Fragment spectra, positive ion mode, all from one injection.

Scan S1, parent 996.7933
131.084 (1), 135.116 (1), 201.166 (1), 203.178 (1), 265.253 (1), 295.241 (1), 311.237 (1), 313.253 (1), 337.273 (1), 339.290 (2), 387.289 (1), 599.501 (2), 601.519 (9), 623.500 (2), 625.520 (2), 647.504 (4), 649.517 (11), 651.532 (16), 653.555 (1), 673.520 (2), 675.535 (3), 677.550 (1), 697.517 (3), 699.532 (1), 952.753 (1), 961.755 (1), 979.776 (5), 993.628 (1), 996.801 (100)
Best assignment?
Best ion formula, uncertain: C65H106NO6+. Eluted at 10.1 min.
Peak formulas, by exact mass: 265.253 C18H33O+; 311.237 C22H31O+; 313.253 C22H33O+; 337.273 C21H37O3+; 339.290 C21H39O3+; 387.289 C25H39O3+; 599.501 C39H67O4+; 601.519 C39H69O4+; 623.500 C41H67O4+; 625.520 C41H69O4+; 647.504 C43H67O4+; 649.517 C43H69O4+; 651.532 C43H71O4+; 673.520 C45H69O4+; 675.535 C45H71O4+; 677.550 C45H73O4+; 697.517 C47H69O4+; 699.532 C47H71O4+; 979.776 C65H103O6+ (NH3 lost); 996.801 C65H106NO6+ (precursor)

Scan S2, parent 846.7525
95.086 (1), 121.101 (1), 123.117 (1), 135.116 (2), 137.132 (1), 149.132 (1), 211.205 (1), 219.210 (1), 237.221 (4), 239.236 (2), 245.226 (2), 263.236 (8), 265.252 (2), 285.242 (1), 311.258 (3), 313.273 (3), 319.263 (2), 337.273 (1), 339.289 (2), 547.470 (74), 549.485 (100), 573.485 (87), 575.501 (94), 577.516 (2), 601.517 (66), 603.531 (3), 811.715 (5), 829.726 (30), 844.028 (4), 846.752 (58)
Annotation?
[M+NH4]+ of TG 50:3, C53H96O6 (rule-based lipid annotation). Eluted at 10.1 min.
Peak formulas, by exact mass: 263.236 C18H31O+; 547.470 C35H63O4+; 549.485 C35H65O4+; 573.485 C37H65O4+; 575.501 C37H67O4+; 601.517 C39H69O4+; 811.715 C53H95O5+ (H2O + NH3 lost); 829.726 C53H97O6+ (NH3 lost); 846.752 C53H100NO6+ (precursor)

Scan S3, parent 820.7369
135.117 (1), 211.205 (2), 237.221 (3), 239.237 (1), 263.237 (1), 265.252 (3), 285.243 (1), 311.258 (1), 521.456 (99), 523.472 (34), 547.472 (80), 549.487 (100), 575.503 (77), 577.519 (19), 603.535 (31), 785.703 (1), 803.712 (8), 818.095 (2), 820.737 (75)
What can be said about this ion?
[M+NH4]+ of TG 48:2, C51H94O6 (rule-based lipid annotation). Only the total of carbons and double bonds is known. Eluted at 10.1 min.
Peak formulas, by exact mass: 521.456 C33H61O4+; 523.472 C33H63O4+; 547.472 C35H63O4+; 549.487 C35H65O4+; 575.503 C37H67O4+; 577.519 C37H69O4+; 603.535 C39H71O4+; 803.712 C51H95O6+ (NH3 lost); 820.737 C51H98NO6+ (precursor)

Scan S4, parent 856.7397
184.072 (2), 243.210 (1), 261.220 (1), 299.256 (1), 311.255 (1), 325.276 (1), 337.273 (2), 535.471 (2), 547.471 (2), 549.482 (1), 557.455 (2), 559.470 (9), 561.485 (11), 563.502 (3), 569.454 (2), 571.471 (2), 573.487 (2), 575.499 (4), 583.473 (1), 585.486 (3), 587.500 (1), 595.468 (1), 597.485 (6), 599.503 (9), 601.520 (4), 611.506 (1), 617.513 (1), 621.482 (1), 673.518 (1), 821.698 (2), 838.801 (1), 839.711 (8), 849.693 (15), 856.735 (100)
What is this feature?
[M+NH4]+ of TG 51:5, C54H94O6 (rule-based lipid annotation). Eluted at 9.9 min.
Peak formulas, by exact mass: 243.210 C18H27+; 261.220 C18H29O+; 337.273 C21H37O3+; 535.471 C34H63O4+; 547.471 C35H63O4+; 557.455 C36H61O4+; 559.470 C36H63O4+; 561.485 C36H65O4+; 563.502 C36H67O4+; 569.454 C37H61O4+; 571.471 C37H63O4+; 573.487 C37H65O4+; 575.499 C37H67O4+; 583.473 C38H63O4+; 585.486 C38H65O4+; 587.500 C38H67O4+; 597.485 C39H65O4+; 599.503 C39H67O4+; 601.520 C39H69O4+; 611.506 C40H67O4+; 617.513 C39H69O5+; 821.698 C54H93O5+ (H2O + NH3 lost); 839.711 C54H95O6+ (NH3 lost); 856.735 C54H98NO6+ (precursor)

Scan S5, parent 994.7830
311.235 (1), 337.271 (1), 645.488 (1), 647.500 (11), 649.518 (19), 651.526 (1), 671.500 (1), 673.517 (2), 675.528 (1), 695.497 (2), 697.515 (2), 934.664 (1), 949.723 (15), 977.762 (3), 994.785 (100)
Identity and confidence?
Lipid: TG 62:13 (C65H100O6, [M+NH4]+). Eluted at 9.9 min.
Peak formulas, by exact mass: 311.235 C22H31O+; 337.271 C21H37O3+; 645.488 C43H65O4+; 647.500 C43H67O4+; 649.518 C43H69O4+; 671.500 C45H67O4+; 673.517 C45H69O4+; 697.515 C47H69O4+; 949.723 C63H97O6+ (C2H7N lost); 977.762 C65H101O6+ (NH3 lost); 994.785 C65H104NO6+ (precursor)

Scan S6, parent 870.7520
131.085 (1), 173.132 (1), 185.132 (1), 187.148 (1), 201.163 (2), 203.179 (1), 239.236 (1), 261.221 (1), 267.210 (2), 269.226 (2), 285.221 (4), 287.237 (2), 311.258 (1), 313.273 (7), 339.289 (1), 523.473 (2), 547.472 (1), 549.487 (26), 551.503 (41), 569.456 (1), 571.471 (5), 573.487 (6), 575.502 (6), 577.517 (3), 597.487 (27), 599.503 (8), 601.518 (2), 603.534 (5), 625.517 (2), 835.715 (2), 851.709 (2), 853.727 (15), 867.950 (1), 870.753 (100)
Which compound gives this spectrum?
[M+NH4]+ of TG 52:5, C55H96O6 (rule-based lipid annotation). Eluted at 10.1 min.
Peak formulas, by exact mass: 201.163 C15H21+; 267.210 C20H27+; 285.221 C20H29O+; 287.237 C20H31O+; 313.273 C19H37O3+; 523.473 C33H63O4+; 549.487 C35H65O4+; 551.503 C35H67O4+; 571.471 C37H63O4+; 573.487 C37H65O4+; 575.502 C37H67O4+; 577.517 C37H69O4+; 597.487 C39H65O4+; 599.503 C39H67O4+; 601.518 C39H69O4+; 603.534 C39H71O4+; 625.517 C41H69O4+; 853.727 C55H97O6+ (NH3 lost); 870.753 C55H100NO6+ (precursor)

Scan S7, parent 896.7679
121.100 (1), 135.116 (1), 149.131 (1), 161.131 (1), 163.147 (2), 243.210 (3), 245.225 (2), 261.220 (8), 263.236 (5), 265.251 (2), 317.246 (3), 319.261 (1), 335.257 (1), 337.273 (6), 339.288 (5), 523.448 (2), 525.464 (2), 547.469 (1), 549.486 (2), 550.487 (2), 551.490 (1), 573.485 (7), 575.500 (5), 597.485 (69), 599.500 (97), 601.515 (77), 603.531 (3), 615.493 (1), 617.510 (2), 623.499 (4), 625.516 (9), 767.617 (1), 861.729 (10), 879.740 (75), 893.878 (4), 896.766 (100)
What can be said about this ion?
Level 3: TG 54:6 | C57H98O6 | [M+NH4]+. Eluted at 10.1 min.
Peak formulas, by exact mass: 261.220 C18H29O+; 263.236 C18H31O+; 337.273 C21H37O3+; 339.288 C21H39O3+; 573.485 C37H65O4+; 575.500 C37H67O4+; 597.485 C39H65O4+; 599.500 C39H67O4+; 601.515 C39H69O4+; 623.499 C41H67O4+; 625.516 C41H69O4+; 861.729 C57H97O5+ (H2O + NH3 lost); 879.740 C57H99O6+ (NH3 lost); 896.766 C57H102NO6+ (precursor)

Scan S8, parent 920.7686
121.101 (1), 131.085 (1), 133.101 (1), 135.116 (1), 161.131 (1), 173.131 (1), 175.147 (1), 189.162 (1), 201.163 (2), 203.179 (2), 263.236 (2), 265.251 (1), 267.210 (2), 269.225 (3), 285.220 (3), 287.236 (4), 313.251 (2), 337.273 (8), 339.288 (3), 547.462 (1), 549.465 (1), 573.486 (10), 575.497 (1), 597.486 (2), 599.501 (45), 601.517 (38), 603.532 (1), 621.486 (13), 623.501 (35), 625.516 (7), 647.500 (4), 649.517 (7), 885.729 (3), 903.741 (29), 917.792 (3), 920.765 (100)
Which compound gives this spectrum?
triacylglycerol; TG 56:8; C59H98O6; [M+NH4]+. Eluted at 10.0 min.
Peak formulas, by exact mass: 201.163 C15H21+; 203.179 C15H23+; 263.236 C18H31O+; 267.210 C20H27+; 269.225 C20H29+; 285.220 C20H29O+; 287.236 C20H31O+; 337.273 C21H37O3+; 339.288 C21H39O3+; 573.486 C37H65O4+; 597.486 C39H65O4+; 599.501 C39H67O4+; 601.517 C39H69O4+; 621.486 C41H65O4+; 623.501 C41H67O4+; 625.516 C41H69O4+; 647.500 C43H67O4+; 649.517 C43H69O4+; 885.729 C59H97O5+ (H2O + NH3 lost); 903.741 C59H99O6+ (NH3 lost); 920.765 C59H102NO6+ (precursor)

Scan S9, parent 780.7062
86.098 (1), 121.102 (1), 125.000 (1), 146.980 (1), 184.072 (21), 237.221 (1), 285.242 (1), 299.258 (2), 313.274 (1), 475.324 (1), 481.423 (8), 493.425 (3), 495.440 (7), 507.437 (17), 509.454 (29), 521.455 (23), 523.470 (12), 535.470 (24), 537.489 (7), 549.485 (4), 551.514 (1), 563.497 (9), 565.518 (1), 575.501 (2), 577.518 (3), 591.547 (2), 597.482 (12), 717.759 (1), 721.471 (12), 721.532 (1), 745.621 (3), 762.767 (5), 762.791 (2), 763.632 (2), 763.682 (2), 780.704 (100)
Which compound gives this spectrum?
[M+NH4]+ of TG 45:1, C48H90O6 (rule-based lipid annotation). Eluted at 10.0 min.
Peak formulas, by exact mass: 299.258 C18H35O3+; 481.423 C30H57O4+; 493.425 C31H57O4+; 495.440 C31H59O4+; 507.437 C32H59O4+; 509.454 C32H61O4+; 521.455 C33H61O4+; 523.470 C33H63O4+; 535.470 C34H63O4+; 537.489 C34H65O4+; 549.485 C35H65O4+; 565.518 C36H69O4+; 577.518 C37H69O4+; 763.682 C48H91O6+ (NH3 lost); 780.704 C48H94NO6+ (precursor)

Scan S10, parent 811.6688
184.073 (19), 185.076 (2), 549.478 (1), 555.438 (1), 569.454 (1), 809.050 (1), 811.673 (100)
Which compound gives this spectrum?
Lipid: SM 42:3;O2 (C47H91N2O6P, [M+H]+). Eluted at 10.0 min.
Peak formulas, by exact mass: 184.073 C5H15NO4P+; 811.673 C47H92N2O6P+ (precursor)

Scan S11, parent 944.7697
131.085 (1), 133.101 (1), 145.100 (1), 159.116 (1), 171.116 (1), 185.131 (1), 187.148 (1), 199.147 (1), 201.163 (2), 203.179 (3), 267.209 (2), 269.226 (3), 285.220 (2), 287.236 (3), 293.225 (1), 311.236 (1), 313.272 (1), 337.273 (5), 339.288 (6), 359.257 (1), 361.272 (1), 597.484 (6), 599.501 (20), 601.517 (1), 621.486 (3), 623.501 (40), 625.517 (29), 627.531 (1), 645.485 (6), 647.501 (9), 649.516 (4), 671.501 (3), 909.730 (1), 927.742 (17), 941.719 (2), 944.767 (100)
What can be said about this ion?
triacylglycerol; TG 58:10; C61H98O6; [M+NH4]+. Only the total of carbons and double bonds is known. Eluted at 9.9 min.
Peak formulas, by exact mass: 201.163 C15H21+; 203.179 C15H23+; 267.209 C20H27+; 269.226 C20H29+; 285.220 C20H29O+; 287.236 C20H31O+; 337.273 C21H37O3+; 339.288 C21H39O3+; 597.484 C39H65O4+; 599.501 C39H67O4+; 621.486 C41H65O4+; 623.501 C41H67O4+; 625.517 C41H69O4+; 645.485 C43H65O4+; 647.501 C43H67O4+; 649.516 C43H69O4+; 671.501 C45H67O4+; 927.742 C61H99O6+ (NH3 lost); 944.767 C61H102NO6+ (precursor)

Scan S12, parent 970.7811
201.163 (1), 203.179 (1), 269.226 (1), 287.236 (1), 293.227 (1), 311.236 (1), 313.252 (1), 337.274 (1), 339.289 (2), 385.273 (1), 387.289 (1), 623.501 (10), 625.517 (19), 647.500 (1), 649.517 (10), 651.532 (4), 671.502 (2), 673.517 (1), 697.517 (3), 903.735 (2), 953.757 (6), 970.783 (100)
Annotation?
Level 3: TG 60:11 | C63H100O6 | [M+NH4]+. Eluted at 10.0 min.
Peak formulas, by exact mass: 203.179 C15H23+; 269.226 C20H29+; 311.236 C22H31O+; 313.252 C22H33O+; 337.274 C21H37O3+; 339.289 C21H39O3+; 623.501 C41H67O4+; 625.517 C41H69O4+; 647.500 C43H67O4+; 649.517 C43H69O4+; 651.532 C43H71O4+; 671.502 C45H67O4+; 673.517 C45H69O4+; 697.517 C47H69O4+; 953.757 C63H101O6+ (NH3 lost); 970.783 C63H104NO6+ (precursor)

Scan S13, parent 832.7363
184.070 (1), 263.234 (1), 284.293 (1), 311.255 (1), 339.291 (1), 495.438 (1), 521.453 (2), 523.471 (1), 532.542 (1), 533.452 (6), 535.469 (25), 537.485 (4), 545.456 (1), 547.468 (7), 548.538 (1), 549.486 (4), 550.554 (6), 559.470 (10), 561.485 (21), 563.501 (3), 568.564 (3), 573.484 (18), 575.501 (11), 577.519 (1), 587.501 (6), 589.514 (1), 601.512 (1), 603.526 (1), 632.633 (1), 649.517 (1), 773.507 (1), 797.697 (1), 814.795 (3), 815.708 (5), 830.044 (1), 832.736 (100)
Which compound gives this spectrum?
Composition C52H98NO6+; not identified further. Likely class: Glycerolipids. Confidence 1.00. Eluted at 10.1 min.
Peak formulas, by exact mass: 495.438 C31H59O4+; 521.453 C33H61O4+; 523.471 C33H63O4+; 533.452 C34H61O4+; 535.469 C34H63O4+; 537.485 C34H65O4+; 545.456 C35H61O4+; 547.468 C35H63O4+; 549.486 C35H65O4+; 550.554 C36H72NO2+; 559.470 C36H63O4+; 561.485 C36H65O4+; 563.501 C36H67O4+; 568.564 C36H74NO3+; 573.484 C37H65O4+; 575.501 C37H67O4+; 577.519 C37H69O4+; 587.501 C38H67O4+; 797.697 C52H93O5+ (H2O + NH3 lost); 815.708 C52H95O6+ (NH3 lost); 832.736 C52H98NO6+ (precursor)

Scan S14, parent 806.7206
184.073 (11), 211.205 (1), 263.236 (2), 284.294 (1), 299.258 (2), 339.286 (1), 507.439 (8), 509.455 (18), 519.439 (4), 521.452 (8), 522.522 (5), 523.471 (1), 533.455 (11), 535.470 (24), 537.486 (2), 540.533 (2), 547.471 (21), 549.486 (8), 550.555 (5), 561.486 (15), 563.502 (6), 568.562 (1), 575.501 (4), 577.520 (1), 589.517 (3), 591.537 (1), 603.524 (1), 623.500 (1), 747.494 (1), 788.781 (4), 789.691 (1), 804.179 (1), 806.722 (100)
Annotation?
[M+NH4]+ of TG 47:2, C50H92O6 (rule-based lipid annotation). Eluted at 10.0 min.
Peak formulas, by exact mass: 263.236 C18H31O+; 299.258 C18H35O3+; 507.439 C32H59O4+; 509.455 C32H61O4+; 519.439 C33H59O4+; 522.522 C34H68NO2+; 523.471 C33H63O4+; 533.455 C34H61O4+; 535.470 C34H63O4+; 537.486 C34H65O4+; 540.533 C34H70NO3+; 547.471 C35H63O4+; 549.486 C35H65O4+; 550.555 C36H72NO2+; 561.486 C36H65O4+; 563.502 C36H67O4+; 575.501 C37H67O4+; 577.520 C37H69O4+; 589.517 C38H69O4+; 789.691 C50H93O6+ (NH3 lost); 806.722 C50H96NO6+ (precursor)

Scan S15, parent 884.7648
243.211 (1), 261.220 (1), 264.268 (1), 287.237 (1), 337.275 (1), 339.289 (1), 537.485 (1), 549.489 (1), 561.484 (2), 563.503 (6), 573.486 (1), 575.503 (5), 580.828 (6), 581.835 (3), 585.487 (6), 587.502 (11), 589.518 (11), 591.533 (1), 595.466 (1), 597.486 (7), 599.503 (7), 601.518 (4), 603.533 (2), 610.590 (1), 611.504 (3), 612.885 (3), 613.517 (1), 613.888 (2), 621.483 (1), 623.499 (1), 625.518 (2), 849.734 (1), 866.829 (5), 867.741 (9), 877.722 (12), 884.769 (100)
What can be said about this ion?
Level 3: TG 53:5 | C56H98O6 | [M+NH4]+. Eluted at 10.2 min.
Peak formulas, by exact mass: 243.211 C18H27+; 261.220 C18H29O+; 264.268 C18H34N+; 287.237 C20H31O+; 337.275 C21H37O3+; 339.289 C21H39O3+; 537.485 C34H65O4+; 549.489 C35H65O4+; 561.484 C36H65O4+; 563.503 C36H67O4+; 573.486 C37H65O4+; 575.503 C37H67O4+; 585.487 C38H65O4+; 587.502 C38H67O4+; 589.518 C38H69O4+; 591.533 C38H71O4+; 597.486 C39H65O4+; 599.503 C39H67O4+; 601.518 C39H69O4+; 603.533 C39H71O4+; 610.590 C42H76NO+; 611.504 C40H67O4+; 613.517 C40H69O4+; 625.518 C41H69O4+; 849.734 C56H97O5+ (H2O + NH3 lost); 867.741 C56H99O6+ (NH3 lost); 884.769 C56H102NO6+ (precursor)

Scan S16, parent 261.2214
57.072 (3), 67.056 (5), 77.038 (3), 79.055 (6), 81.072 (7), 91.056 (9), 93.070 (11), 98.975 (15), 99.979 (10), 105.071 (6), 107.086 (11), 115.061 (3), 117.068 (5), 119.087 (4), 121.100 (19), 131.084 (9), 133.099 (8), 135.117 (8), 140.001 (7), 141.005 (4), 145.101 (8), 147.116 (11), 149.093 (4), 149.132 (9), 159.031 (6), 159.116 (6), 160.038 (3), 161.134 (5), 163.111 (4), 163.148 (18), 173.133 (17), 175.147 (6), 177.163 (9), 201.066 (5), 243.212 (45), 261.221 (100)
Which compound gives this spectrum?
Composition C18H29O+; not identified further. Likely class: Fatty Acyls. Confidence 1.00. Eluted at 10.1 min.
Peak formulas, by exact mass: 77.038 C6H5+; 79.055 C6H7+; 93.070 C7H9+; 107.086 C8H11+; 121.100 C9H13+; 131.084 C10H11+; 135.117 C10H15+; 145.101 C11H13+; 147.116 C11H15+; 149.132 C11H17+; 159.116 C12H15+; 163.111 C11H15O+ (C7H14 lost); 163.148 C12H19+ (C6H10O lost); 173.133 C13H17+ (C5H12O lost); 175.147 C13H19+ (C5H10O lost); 177.163 C13H21+ (C5H8O lost); 243.212 C18H27+ (H2O lost); 261.221 C18H29O+ (precursor)

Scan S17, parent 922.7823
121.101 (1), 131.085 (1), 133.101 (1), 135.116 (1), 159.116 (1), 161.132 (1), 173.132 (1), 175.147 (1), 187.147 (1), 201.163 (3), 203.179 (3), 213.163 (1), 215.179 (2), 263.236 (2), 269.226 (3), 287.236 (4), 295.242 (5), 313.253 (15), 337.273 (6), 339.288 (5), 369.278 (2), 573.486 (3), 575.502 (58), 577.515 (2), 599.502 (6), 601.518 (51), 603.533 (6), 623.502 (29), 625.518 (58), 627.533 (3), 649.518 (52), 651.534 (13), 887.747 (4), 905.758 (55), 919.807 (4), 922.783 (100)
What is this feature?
triacylglycerol; TG 56:7; C59H100O6; [M+NH4]+. Eluted at 10.1 min.
Peak formulas, by exact mass: 201.163 C15H21+; 203.179 C15H23+; 263.236 C18H31O+; 269.226 C20H29+; 287.236 C20H31O+; 295.242 C22H31+; 313.253 C22H33O+; 337.273 C21H37O3+; 339.288 C21H39O3+; 573.486 C37H65O4+; 575.502 C37H67O4+; 577.515 C37H69O4+; 599.502 C39H67O4+; 601.518 C39H69O4+; 603.533 C39H71O4+; 623.502 C41H67O4+; 625.518 C41H69O4+; 627.533 C41H71O4+; 649.518 C43H69O4+; 651.534 C43H71O4+; 887.747 C59H99O5+ (H2O + NH3 lost); 905.758 C59H101O6+ (NH3 lost); 922.783 C59H104NO6+ (precursor)

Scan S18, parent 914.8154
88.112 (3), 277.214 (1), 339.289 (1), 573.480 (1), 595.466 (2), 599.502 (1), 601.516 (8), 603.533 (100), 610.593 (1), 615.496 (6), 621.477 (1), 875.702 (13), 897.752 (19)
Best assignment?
Likely formula C58H104O6 ([M+NH4]+, ion C58H108NO6+). Likely class: Glycerolipids. Confidence 0.98. Eluted at 10.0 min.
Peak formulas, by exact mass: 601.516 C39H69O4+; 603.533 C39H71O4+; 615.496 C39H67O5+

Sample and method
Sample origin: Homo sapiens
Study design: Serum lipidomics of patients with secondary progressive multiple sclerosis (SPMS) compared with benign multiple sclerosis (BMS). The aim is to find lipid biomarkers that distinguish SPMS from BMS. Pooled plasma, lipid standards and experiment pool runs serve as controls.
Preparation in this study: Serum lipid extraction.
Material: serum
Method: LC-QTOF positive mode
Clinical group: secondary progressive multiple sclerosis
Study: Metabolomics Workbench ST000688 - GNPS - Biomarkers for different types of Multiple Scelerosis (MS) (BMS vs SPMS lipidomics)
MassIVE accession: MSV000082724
